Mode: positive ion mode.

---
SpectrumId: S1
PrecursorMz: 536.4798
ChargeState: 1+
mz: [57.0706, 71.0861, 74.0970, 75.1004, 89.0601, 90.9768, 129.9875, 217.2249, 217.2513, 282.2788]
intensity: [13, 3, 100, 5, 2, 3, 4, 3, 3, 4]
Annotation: Not annotated. Eluted at 13.2 min.

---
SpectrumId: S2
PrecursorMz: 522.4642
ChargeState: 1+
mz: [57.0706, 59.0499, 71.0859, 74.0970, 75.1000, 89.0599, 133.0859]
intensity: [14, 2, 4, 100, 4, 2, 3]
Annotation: Unassigned. Eluted at 13.2 min.

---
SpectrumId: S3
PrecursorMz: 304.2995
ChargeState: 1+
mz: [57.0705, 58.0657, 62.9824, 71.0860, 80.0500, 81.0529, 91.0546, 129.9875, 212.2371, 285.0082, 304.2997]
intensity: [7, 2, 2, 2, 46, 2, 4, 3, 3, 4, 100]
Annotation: Cetylpyridinium, CCCCCCCCCCCCCCCC[n+]1ccccc1 or a close isomer (C21H38N, [M]+). Confidence 0.92. Eluted at 13.3 min.
Peaks: 57.0705: C4H9+ | 58.0657: C3H8N+ | 71.0860: C5H11+ | 80.0500: C5H6N+ | 91.0546: C7H7+ | 212.2371: C14H30N+ | 304.2997: C21H38N+ precursor
Structure candidates for C21H38N [M]+, most likely first: Cetylpyridinium, CCCCCCCCCCCCCCCC[n+]1ccccc1 0.92 | something else 0.08

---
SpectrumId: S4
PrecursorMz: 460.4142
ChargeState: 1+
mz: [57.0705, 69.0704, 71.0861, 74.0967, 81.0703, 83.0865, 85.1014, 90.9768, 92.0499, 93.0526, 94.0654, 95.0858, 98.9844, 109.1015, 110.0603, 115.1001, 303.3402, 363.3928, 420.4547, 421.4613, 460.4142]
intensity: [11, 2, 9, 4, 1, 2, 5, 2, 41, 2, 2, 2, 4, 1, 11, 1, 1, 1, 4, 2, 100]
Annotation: Likely formula C30H53NO2 ([M+H]+, ion C30H54NO2+). Confidence 0.94. Eluted at 13.3 min.
Peaks: 57.0705: C4H9+ | 69.0704: C5H9+ | 71.0861: C5H11+ | 74.0967: C4H12N+ | 85.1014: C6H13+ | 92.0499: C6H6N+ | 94.0654: C6H8N+ | 95.0858: C7H11+ | 110.0603: C6H8NO+ | 460.4142: C30H54NO2+ precursor

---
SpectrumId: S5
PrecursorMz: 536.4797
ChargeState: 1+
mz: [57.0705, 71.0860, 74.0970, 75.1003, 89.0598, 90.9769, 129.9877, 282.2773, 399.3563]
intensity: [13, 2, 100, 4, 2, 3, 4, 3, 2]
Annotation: No confident match or formula. Eluted at 13.3 min.

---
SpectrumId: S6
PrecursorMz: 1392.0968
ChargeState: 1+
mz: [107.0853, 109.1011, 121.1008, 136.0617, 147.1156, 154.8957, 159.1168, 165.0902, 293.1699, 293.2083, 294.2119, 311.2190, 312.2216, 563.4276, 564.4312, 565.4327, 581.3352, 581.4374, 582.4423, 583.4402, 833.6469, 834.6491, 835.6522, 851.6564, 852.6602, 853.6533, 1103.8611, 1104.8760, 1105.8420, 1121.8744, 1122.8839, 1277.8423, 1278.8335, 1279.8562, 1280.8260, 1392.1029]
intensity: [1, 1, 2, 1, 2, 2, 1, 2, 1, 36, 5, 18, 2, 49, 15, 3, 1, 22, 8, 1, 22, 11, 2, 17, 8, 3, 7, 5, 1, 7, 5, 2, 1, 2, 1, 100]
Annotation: Not annotated. Eluted at 13.4 min.

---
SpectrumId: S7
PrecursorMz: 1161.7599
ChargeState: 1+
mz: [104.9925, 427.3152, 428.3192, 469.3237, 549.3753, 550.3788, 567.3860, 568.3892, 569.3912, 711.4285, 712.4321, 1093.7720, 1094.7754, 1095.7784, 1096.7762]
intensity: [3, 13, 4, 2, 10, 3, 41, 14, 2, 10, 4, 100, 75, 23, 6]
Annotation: No annotation. Eluted at 13.4 min.

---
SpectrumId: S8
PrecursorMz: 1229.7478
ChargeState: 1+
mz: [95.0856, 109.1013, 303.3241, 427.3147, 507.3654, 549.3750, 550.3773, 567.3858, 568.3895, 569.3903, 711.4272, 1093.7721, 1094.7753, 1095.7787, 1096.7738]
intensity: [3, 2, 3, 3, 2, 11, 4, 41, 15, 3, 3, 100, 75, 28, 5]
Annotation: No confident match or formula. Eluted at 13.4 min.

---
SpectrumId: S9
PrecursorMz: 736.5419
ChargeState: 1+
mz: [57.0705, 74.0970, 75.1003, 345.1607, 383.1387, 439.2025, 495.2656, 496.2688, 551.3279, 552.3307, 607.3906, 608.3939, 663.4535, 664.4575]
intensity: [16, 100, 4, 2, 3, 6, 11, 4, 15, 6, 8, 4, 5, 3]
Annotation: Not annotated. Eluted at 13.4 min.

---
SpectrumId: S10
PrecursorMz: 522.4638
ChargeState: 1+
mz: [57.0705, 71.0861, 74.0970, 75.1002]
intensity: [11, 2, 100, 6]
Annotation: No annotation. Eluted at 13.4 min.

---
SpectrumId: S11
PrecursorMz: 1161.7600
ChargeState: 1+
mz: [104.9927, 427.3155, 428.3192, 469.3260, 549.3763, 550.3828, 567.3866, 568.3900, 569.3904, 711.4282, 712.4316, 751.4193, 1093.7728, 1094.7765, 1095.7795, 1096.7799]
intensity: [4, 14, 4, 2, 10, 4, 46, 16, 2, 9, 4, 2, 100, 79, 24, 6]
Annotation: Unknown. Eluted at 13.5 min.

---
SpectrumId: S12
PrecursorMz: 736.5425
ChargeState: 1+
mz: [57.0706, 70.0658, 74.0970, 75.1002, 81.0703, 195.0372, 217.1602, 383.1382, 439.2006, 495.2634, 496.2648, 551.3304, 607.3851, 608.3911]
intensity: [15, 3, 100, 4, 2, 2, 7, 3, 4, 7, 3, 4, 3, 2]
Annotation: No confident match or formula. Eluted at 13.5 min.

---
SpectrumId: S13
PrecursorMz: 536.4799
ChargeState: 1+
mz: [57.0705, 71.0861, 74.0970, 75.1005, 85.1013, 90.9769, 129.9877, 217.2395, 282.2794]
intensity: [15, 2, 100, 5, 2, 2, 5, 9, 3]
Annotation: No confident match or formula. Eluted at 13.5 min.

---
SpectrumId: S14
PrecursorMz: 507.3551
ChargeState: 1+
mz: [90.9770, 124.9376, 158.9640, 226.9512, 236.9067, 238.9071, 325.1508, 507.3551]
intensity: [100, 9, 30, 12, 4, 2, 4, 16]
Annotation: Unassigned. Eluted at 13.6 min.

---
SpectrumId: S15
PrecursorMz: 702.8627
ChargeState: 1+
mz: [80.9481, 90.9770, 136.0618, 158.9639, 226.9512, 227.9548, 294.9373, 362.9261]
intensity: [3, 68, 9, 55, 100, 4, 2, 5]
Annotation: No annotation. Eluted at 13.6 min.

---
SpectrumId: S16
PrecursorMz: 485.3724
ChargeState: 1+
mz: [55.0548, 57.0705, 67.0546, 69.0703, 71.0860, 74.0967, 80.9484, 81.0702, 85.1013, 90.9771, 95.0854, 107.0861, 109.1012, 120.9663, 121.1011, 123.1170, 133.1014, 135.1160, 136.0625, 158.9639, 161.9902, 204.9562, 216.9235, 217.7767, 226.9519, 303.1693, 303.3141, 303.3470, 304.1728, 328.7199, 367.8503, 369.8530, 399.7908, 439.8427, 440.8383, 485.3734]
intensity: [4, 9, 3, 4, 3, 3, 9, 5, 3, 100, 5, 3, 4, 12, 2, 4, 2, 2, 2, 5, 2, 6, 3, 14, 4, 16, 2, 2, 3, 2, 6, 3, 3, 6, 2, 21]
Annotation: Not annotated. Eluted at 13.6 min.

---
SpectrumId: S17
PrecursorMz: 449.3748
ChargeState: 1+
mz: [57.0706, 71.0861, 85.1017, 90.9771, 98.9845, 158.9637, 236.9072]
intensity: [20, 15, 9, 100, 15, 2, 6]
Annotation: No annotation. Eluted at 13.6 min.

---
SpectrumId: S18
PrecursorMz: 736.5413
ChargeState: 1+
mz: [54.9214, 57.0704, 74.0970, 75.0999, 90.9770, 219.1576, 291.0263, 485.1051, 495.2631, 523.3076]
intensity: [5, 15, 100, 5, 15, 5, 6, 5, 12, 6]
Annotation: No annotation. Eluted at 13.7 min.

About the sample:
Source given for the study: environmental samples
Acquired on: Q Exactive HF
Preparation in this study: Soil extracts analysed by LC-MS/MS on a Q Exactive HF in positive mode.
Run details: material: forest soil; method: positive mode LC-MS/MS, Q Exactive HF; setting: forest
Study: Tuebingen Forest Soil Meta-Metabolome
